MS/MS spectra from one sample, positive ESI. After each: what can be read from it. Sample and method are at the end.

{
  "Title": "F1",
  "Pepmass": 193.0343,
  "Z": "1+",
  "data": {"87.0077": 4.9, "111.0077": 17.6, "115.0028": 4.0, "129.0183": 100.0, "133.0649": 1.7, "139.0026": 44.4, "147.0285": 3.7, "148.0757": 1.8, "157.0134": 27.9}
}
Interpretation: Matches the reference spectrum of Citric acid. Formula C6H8O7, ion [M+H]+, structure O=C(O)CC(O)(CC(=O)O)C(=O)O. It comes off at 364 s.
Peak formulas, by exact mass: 157.0134: C6H5O5+ | 147.0285: C5H7O5+ | 129.0183: C5H5O4+ | 115.0028: C4H3O4+ | 111.0077: C5H3O3+ | 87.0077: C3H3O3+

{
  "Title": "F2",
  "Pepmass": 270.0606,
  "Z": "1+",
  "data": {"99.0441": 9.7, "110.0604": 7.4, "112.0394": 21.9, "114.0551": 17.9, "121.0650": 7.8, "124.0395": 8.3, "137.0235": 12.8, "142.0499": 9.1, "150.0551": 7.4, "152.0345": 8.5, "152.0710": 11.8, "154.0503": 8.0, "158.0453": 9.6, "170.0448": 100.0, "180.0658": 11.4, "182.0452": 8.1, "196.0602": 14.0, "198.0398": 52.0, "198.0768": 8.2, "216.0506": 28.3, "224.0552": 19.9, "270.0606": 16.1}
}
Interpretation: Composition C11H12NO7+; not identified further. It comes off at 366 s.
Peak formulas, by exact mass: 270.0606: precursor | 224.0552: C10H10NO5+ | 216.0506: C8H10NO6+ | 198.0768: C9H12NO4+ | 198.0398: C8H8NO5+ | 196.0602: C9H10NO4+ | 182.0452: C8H8NO4+ | 180.0658: C9H10NO3+ | 170.0448: C7H8NO4+ | 158.0453: C6H8NO4+ | 154.0503: C7H8NO3+ | 152.0710: C8H10NO2+ | 152.0345: C7H6NO3+ | 150.0551: C8H8NO2+ | 142.0499: C6H8NO3+ | 137.0235: C7H5O3+ | 124.0395: C6H6NO2+ | 121.0650: C8H9O+ | 114.0551: C5H8NO2+ | 112.0394: C5H6NO2+ | 110.0604: C6H8NO+ | 99.0441: C5H7O2+

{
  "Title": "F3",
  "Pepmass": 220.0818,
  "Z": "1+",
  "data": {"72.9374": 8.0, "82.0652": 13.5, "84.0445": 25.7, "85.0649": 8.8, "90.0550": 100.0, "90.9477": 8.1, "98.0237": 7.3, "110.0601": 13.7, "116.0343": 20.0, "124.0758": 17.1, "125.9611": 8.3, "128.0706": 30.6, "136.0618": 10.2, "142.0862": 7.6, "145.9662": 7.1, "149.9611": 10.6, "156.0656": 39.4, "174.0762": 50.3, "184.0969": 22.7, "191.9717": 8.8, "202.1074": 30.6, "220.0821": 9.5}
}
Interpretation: Likely formula C8H13NO6 ([M+H]+, ion C8H14NO6+). Class: Carboxylic acids and derivatives. It comes off at 371 s.
Ranked candidates for C8H13NO6 [M+H]+: 2-(1-carboxyethylamino)pentanedioic acid, CC(NC(CCC(=O)O)C(=O)O)C(=O)O, p=36% | 2-(1-carboxypropylamino)butanedioic acid, CCC(NC(CC(=O)O)C(=O)O)C(=O)O, p=5% | not listed, p=59%
Peak formulas, by exact mass: 220.0821: precursor | 174.0762: C7H12NO4+ | 156.0656: C7H10NO3+ | 142.0862: C7H12NO2+ | 128.0706: C6H10NO2+ | 124.0758: C7H10NO+ | 116.0343: C4H6NO3+ | 110.0601: C6H8NO+ | 98.0237: C4H4NO2+ | 90.0550: C3H8NO2+ | 85.0649: C5H9O+ | 84.0445: C4H6NO+ | 82.0652: C5H8N+

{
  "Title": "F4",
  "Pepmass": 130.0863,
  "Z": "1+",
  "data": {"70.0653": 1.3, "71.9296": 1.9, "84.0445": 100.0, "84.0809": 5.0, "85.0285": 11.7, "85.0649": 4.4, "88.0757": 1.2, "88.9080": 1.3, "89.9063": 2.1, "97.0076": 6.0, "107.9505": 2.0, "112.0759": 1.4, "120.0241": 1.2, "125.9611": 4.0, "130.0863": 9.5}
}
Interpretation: Composition C6H12NO2+; not identified further. It comes off at 373 s.
Peak formulas, by exact mass: 130.0863: precursor | 85.0649: C5H9O+ | 85.0285: C4H5O2+ | 84.0809: C5H10N+ | 84.0445: C4H6NO+

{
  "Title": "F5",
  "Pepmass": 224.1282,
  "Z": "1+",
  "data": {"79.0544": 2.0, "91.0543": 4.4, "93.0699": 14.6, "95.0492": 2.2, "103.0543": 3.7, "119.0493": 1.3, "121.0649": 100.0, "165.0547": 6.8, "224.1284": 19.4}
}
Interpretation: Composition C12H18NO3+; not identified further. It comes off at 374 s.
Peak formulas, by exact mass: 224.1284: precursor | 165.0547: C9H9O3+ | 121.0649: C8H9O+ | 93.0699: C7H9+ | 91.0543: C7H7+

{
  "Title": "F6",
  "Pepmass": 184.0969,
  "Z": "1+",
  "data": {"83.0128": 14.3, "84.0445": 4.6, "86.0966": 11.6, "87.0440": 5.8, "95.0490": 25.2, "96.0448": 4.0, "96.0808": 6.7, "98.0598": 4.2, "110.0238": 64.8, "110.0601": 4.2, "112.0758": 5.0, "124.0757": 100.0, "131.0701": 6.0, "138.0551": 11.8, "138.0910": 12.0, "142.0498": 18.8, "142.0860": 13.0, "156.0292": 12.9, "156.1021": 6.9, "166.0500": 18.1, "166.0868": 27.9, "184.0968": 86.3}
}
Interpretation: Composition C9H14NO3+; not identified further. It comes off at 379 s.
Peak formulas, by exact mass: 184.0968: precursor | 166.0868: C9H12NO2+ | 156.1021: C8H14NO2+ | 142.0860: C7H12NO2+ | 142.0498: C6H8NO3+ | 138.0910: C8H12NO+ | 138.0551: C7H8NO2+ | 131.0701: C6H11O3+ | 124.0757: C7H10NO+ | 112.0758: C6H10NO+ | 110.0601: C6H8NO+ | 110.0238: C5H4NO2+ | 98.0598: C5H8NO+ | 96.0808: C6H10N+ | 96.0448: C5H6NO+ | 95.0490: C6H7O+ | 87.0440: C4H7O2+ | 86.0966: C5H12N+ | 84.0445: C4H6NO+ | 83.0128: C4H3O2+

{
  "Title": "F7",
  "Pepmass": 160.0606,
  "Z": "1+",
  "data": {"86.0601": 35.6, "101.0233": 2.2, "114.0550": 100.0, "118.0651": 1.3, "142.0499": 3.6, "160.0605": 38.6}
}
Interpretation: Composition C6H10NO4+; not identified further. It comes off at 379 s.
Peak formulas, by exact mass: 160.0605: precursor | 114.0550: C5H8NO2+ | 86.0601: C4H8NO+

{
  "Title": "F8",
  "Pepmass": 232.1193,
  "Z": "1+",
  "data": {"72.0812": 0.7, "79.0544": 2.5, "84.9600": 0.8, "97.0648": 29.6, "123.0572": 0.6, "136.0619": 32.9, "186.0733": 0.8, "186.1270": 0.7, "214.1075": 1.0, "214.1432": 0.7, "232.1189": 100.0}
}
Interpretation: Ion formula probably C11H14N5O+. It comes off at 392 s.
Peak formulas, by exact mass: 232.1189: precursor | 136.0619: C5H6N5+ | 97.0648: C6H9O+ | 79.0544: C6H7+

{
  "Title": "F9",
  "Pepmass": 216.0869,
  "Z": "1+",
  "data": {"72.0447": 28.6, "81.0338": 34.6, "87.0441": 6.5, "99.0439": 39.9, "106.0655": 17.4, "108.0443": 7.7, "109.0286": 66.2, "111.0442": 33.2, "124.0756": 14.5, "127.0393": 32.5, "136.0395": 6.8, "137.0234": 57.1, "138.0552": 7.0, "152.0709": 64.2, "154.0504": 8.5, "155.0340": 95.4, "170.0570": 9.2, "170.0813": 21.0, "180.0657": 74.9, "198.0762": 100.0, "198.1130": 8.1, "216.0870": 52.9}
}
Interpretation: Composition C9H14NO5+; not identified further. It comes off at 406 s.
Peak formulas, by exact mass: 216.0870: precursor | 198.0762: C9H12NO4+ | 180.0657: C9H10NO3+ | 170.0813: C8H12NO3+ | 155.0340: C7H7O4+ | 154.0504: C7H8NO3+ | 152.0709: C8H10NO2+ | 138.0552: C7H8NO2+ | 137.0234: C7H5O3+ | 136.0395: C7H6NO2+ | 127.0393: C6H7O3+ | 124.0756: C7H10NO+ | 111.0442: C6H7O2+ | 109.0286: C6H5O2+ | 108.0443: C6H6NO+ | 106.0655: C7H8N+ | 99.0439: C5H7O2+ | 87.0441: C4H7O2+ | 81.0338: C5H5O+ | 72.0447: C3H6NO+

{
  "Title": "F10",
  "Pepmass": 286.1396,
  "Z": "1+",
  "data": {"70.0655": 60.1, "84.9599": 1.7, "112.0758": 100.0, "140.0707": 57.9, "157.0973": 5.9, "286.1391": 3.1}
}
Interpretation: Likely formula C12H19N3O5 ([M+H]+, ion C12H20N3O5+). Class: Carboxylic acids and derivatives. It comes off at 409 s.
Ranked candidates for C12H19N3O5 [M+H]+: CC(=O)N1CCCC1C(=O)NC(CCC(N)=O)C(=O)O (in silico), p=15% | not listed, p=85%
Peak formulas, by exact mass: 286.1391: precursor | 157.0973: C7H13N2O2+ | 140.0707: C7H10NO2+ | 112.0758: C6H10NO+ | 70.0655: C4H8N+

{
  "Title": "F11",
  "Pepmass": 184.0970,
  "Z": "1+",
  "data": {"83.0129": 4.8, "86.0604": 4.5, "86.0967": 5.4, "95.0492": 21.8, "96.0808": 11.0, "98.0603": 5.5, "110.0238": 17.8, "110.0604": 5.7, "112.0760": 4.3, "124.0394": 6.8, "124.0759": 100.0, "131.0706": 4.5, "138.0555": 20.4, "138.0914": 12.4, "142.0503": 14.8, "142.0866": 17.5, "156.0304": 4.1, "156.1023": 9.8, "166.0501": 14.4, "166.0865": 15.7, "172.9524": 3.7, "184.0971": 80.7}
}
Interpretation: Composition C9H14NO3+; not identified further. It comes off at 418 s.
Peak formulas, by exact mass: 184.0971: precursor | 166.0865: C9H12NO2+ | 156.1023: C8H14NO2+ | 142.0866: C7H12NO2+ | 142.0503: C6H8NO3+ | 138.0914: C8H12NO+ | 138.0555: C7H8NO2+ | 131.0706: C6H11O3+ | 124.0759: C7H10NO+ | 124.0394: C6H6NO2+ | 112.0760: C6H10NO+ | 110.0604: C6H8NO+ | 110.0238: C5H4NO2+ | 98.0603: C5H8NO+ | 96.0808: C6H10N+ | 95.0492: C6H7O+ | 86.0967: C5H12N+ | 86.0604: C4H8NO+ | 83.0129: C4H3O2+

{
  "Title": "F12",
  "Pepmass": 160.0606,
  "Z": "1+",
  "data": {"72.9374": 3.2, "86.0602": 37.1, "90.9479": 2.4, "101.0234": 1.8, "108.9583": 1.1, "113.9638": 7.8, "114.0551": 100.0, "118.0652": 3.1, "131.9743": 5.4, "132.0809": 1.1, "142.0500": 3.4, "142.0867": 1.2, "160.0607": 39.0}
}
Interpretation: Composition C6H10NO4+; not identified further. It comes off at 426 s.
Peak formulas, by exact mass: 160.0607: precursor | 114.0551: C5H8NO2+ | 86.0602: C4H8NO+

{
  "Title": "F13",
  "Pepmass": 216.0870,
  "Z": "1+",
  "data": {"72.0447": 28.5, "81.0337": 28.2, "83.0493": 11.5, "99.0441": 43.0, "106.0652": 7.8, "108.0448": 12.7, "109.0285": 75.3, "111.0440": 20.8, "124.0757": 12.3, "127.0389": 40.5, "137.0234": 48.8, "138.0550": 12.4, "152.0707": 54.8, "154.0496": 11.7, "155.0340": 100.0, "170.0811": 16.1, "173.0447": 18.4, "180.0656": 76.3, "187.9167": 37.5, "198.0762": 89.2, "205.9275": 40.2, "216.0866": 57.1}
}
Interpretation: Composition C9H14NO5+; not identified further. It comes off at 436 s.
Peak formulas, by exact mass: 216.0866: precursor | 198.0762: C9H12NO4+ | 180.0656: C9H10NO3+ | 173.0447: C7H9O5+ | 170.0811: C8H12NO3+ | 155.0340: C7H7O4+ | 154.0496: C7H8NO3+ | 152.0707: C8H10NO2+ | 138.0550: C7H8NO2+ | 137.0234: C7H5O3+ | 127.0389: C6H7O3+ | 124.0757: C7H10NO+ | 111.0440: C6H7O2+ | 109.0285: C6H5O2+ | 108.0448: C6H6NO+ | 106.0652: C7H8N+ | 99.0441: C5H7O2+ | 83.0493: C5H7O+ | 81.0337: C5H5O+ | 72.0447: C3H6NO+

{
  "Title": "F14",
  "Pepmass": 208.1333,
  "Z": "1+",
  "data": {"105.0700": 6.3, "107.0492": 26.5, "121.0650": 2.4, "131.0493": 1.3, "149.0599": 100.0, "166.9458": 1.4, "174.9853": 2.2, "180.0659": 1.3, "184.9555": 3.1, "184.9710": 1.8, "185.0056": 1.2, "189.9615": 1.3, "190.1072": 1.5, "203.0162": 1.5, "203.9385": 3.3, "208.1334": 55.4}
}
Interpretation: Composition C12H18NO2+; not identified further. It comes off at 438 s.
Ranked candidates: C[N+](C)(C)Cc1ccc(CC(=O)O)cc1 as [M]+ (in silico), p=10% | Phenylalanine betaine, C[N+](C)(C)C(Cc1ccccc1)C(=O)[O-] as [M]+, p=5% | not listed, p=85%
Peak formulas, by exact mass: 208.1334: precursor | 149.0599: C9H9O2+ | 107.0492: C7H7O+ | 105.0700: C8H9+

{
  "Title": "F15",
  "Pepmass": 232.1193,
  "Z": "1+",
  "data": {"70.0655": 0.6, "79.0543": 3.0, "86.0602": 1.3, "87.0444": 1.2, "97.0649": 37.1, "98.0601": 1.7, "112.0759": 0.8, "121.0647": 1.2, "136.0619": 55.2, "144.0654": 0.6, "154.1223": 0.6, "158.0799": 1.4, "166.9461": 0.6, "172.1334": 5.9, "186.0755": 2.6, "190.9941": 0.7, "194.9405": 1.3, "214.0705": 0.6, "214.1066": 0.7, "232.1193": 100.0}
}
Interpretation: Ion formula probably C11H14N5O+. It comes off at 439 s.
Peak formulas, by exact mass: 232.1193: precursor | 136.0619: C5H6N5+ | 97.0649: C6H9O+ | 79.0543: C6H7+

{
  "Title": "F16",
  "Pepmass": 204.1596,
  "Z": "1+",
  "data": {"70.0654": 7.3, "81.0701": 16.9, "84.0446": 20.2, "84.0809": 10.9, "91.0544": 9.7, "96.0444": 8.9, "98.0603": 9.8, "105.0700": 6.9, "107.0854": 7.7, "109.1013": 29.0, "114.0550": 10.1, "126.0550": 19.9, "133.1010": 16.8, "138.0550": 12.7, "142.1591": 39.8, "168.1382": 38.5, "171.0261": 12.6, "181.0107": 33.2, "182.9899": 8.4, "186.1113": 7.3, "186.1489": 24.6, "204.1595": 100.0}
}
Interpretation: Likely formula C10H21NO3 ([M+H]+, ion C10H22NO3+). It comes off at 439 s.
Ranked candidates for C10H21NO3 [M+H]+: NCCCCCCCC(O)CC(=O)O (in silico), p=17% | 3-(aminomethyl)-8-hydroxy-5-methyloctanoic acid, CC(CCCO)CC(CN)CC(=O)O, p=4% | not listed, p=79%
Peak formulas, by exact mass: 204.1595: precursor | 186.1489: C10H20NO2+ | 168.1382: C10H18NO+ | 142.1591: C9H20N+ | 133.1010: C10H13+ | 109.1013: C8H13+ | 107.0854: C8H11+ | 105.0700: C8H9+ | 98.0603: C5H8NO+ | 96.0444: C5H6NO+ | 91.0544: C7H7+ | 84.0809: C5H10N+ | 84.0446: C4H6NO+ | 81.0701: C6H9+ | 70.0654: C4H8N+

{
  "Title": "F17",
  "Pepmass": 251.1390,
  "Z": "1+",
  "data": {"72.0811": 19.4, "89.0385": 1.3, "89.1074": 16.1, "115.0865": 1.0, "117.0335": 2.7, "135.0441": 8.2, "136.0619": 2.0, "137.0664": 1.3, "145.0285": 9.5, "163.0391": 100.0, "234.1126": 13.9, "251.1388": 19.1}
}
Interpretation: C13H18N2O3, seen as [M+H]+. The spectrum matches Caffeoyl putrescin, NCCCCNC(=O)C=Cc1ccc(O)c(O)c1 (MSI level 2). It comes off at 440 s.
Peak formulas, by exact mass: 251.1388: precursor | 234.1126: C13H16NO3+ | 163.0391: C9H7O3+ caffeoyl acylium | 135.0441: C8H7O2+ (piece *C=Cc1ccc(O)c(O)c1) | 117.0335: C8H5O+ | 115.0865: C5H11N2O+ (piece *C(=O)NCCCCN) | 89.1074: C4H13N2+ (piece *NCCCCN) | 89.0385: C7H5+ | 72.0811: C4H10N+ (piece *CCCCN)

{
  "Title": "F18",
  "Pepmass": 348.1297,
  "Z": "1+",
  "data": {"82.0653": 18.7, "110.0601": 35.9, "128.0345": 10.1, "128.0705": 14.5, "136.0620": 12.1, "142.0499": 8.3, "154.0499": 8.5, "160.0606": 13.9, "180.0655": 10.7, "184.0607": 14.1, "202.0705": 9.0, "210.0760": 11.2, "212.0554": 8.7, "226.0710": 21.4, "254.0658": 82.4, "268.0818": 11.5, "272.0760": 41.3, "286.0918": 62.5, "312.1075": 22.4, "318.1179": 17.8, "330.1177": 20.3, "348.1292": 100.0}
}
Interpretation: Ion formula probably C14H22NO9+. It comes off at 443 s.
Peak formulas, by exact mass: 348.1292: precursor | 330.1177: C14H20NO8+ | 318.1179: C13H20NO8+ | 312.1075: C14H18NO7+ | 286.0918: C12H16NO7+ | 272.0760: C11H14NO7+ | 268.0818: C12H14NO6+ | 254.0658: C11H12NO6+ | 226.0710: C10H12NO5+ | 212.0554: C9H10NO5+ | 210.0760: C10H12NO4+ | 202.0705: C8H12NO5+ | 184.0607: C8H10NO4+ | 180.0655: C9H10NO3+ | 160.0606: C6H10NO4+ | 154.0499: C7H8NO3+ | 142.0499: C6H8NO3+ | 128.0705: C6H10NO2+ | 128.0345: C5H6NO3+ | 110.0601: C6H8NO+ | 82.0653: C5H8N+

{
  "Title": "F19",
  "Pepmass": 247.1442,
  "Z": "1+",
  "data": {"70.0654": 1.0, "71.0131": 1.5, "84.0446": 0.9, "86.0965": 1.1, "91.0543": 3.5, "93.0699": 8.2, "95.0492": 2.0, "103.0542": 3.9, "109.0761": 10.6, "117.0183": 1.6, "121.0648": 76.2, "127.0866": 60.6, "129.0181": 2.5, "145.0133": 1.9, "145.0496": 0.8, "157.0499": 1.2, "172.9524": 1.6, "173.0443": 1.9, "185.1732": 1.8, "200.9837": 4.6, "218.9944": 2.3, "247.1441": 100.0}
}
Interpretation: Composition C14H19N2O2+; not identified further. It comes off at 446 s.
Peak formulas, by exact mass: 247.1441: precursor | 127.0866: C6H11N2O+ | 121.0648: C8H9O+ | 109.0761: C6H9N2+ | 103.0542: C8H7+ | 93.0699: C7H9+ | 91.0543: C7H7+

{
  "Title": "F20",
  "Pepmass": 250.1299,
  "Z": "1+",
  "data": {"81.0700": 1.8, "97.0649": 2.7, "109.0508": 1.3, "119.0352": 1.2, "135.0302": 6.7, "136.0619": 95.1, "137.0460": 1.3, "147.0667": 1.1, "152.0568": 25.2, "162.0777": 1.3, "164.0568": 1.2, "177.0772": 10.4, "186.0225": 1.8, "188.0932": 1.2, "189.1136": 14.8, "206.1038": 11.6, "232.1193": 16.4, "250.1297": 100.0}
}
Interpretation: Likely formula C11H15N5O2 ([M+H]+, ion C11H16N5O2+). It comes off at 447 s.
Peak formulas, by exact mass: 250.1297: precursor | 232.1193: C11H14N5O+ | 206.1038: C9H12N5O+ | 189.1136: C10H13N4+ | 177.0772: C8H9N4O+ | 152.0568: C5H6N5O+ | 136.0619: C5H6N5+ | 135.0302: C5H3N4O+

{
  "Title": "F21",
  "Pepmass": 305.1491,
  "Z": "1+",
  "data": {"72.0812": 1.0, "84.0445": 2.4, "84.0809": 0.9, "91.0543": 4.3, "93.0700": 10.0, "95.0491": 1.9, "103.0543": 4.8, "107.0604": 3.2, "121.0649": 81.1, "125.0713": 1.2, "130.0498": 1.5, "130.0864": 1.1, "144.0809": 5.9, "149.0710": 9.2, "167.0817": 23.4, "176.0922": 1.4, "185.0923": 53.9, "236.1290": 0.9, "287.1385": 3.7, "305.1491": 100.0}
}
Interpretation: Ion formula probably C16H21N2O4+. It comes off at 449 s.
Peak formulas, by exact mass: 305.1491: precursor | 287.1385: C16H19N2O3+ | 185.0923: C8H13N2O3+ | 167.0817: C8H11N2O2+ | 149.0710: C8H9N2O+ | 144.0809: C10H10N+ | 121.0649: C8H9O+ | 103.0543: C8H7+ | 93.0700: C7H9+ | 91.0543: C7H7+

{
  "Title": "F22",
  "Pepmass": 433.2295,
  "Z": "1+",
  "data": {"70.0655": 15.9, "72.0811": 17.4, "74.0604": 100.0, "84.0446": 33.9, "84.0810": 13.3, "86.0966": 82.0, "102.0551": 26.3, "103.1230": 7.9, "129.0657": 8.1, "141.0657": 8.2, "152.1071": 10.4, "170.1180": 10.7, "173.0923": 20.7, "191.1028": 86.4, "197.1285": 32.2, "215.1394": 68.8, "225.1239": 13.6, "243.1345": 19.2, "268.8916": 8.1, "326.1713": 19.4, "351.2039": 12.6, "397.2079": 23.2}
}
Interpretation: Likely formula C18H32N4O8 ([M+H]+, ion C18H33N4O8+). It comes off at 449 s.
Peak formulas, by exact mass: 397.2079: C18H29N4O6+ | 351.2039: C17H27N4O4+ | 326.1713: C15H24N3O5+ | 243.1345: C11H19N2O4+ | 225.1239: C11H17N2O3+ | 215.1394: C10H19N2O3+ | 197.1285: C10H17N2O2+ | 191.1028: C7H15N2O4+ | 173.0923: C7H13N2O3+ | 170.1180: C9H16NO2+ | 152.1071: C9H14NO+ | 141.0657: C6H9N2O2+ | 129.0657: C5H9N2O2+ | 103.1230: C5H15N2+ | 102.0551: C4H8NO2+ | 86.0966: C5H12N+ | 84.0810: C5H10N+ | 84.0446: C4H6NO+ | 74.0604: C3H8NO+ | 72.0811: C4H10N+ | 70.0655: C4H8N+

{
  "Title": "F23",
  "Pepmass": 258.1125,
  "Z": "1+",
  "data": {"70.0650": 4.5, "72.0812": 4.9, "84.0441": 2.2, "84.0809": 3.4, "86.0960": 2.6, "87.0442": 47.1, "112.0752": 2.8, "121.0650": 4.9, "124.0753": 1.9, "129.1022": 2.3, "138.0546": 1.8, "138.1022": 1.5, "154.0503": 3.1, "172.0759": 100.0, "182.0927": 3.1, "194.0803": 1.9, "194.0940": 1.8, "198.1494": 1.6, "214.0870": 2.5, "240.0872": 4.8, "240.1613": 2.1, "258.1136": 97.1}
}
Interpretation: Composition C15H16NO3+; not identified further. It comes off at 450 s.
Peak formulas, by exact mass: 258.1136: precursor | 172.0759: C11H10NO+ | 121.0650: C8H9O+ | 87.0442: C4H7O2+ | 72.0812: C4H10N+ | 70.0650: C4H8N+

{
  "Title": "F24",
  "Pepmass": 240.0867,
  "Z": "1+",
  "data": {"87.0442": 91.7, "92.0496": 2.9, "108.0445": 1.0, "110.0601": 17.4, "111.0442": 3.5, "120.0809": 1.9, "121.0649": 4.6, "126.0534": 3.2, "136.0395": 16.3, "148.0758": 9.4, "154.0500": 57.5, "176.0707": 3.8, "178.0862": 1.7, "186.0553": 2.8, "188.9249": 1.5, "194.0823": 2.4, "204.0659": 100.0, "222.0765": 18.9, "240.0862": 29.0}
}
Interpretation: Likely formula C11H13NO5 ([M+H]+, ion C11H14NO5+). Class: Carboxylic acids and derivatives. It comes off at 451 s.
Ranked candidates for C11H13NO5 [M+H]+: O=C(O)CCCNc1cc(C(=O)O)ccc1O (in silico), p=13% | Nc1ccc(C(=O)O)cc1OCCCC(=O)O (in silico), p=4% | not listed, p=83%
Peak formulas, by exact mass: 240.0862: precursor | 222.0765: C11H12NO4+ | 204.0659: C11H10NO3+ | 154.0500: C7H8NO3+ | 148.0758: C9H10NO+ | 136.0395: C7H6NO2+ | 121.0649: C8H9O+ | 110.0601: C6H8NO+ | 87.0442: C4H7O2+

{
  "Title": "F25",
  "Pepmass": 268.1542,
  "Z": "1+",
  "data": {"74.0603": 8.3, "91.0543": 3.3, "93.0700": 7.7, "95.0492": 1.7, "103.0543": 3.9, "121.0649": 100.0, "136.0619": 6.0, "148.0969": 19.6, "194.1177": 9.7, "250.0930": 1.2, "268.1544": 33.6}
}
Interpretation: Likely formula C14H21NO4 ([M+H]+, ion C14H22NO4+). It comes off at 452 s.
Peak formulas, by exact mass: 268.1544: precursor | 194.1177: C11H16NO2+ | 148.0969: C6H14NO3+ | 121.0649: C8H9O+ | 93.0700: C7H9+ | 74.0603: C3H8NO+

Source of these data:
Organism: Solanum lycopersicum
MS platform: Q Exactive
Preparation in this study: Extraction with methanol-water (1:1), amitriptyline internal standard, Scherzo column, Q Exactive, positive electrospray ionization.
Extract: methanol-water (1:1)
Method: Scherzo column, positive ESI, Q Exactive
Material: Leaves
Data set: Tomato Endophyte Positive Mode
Accession: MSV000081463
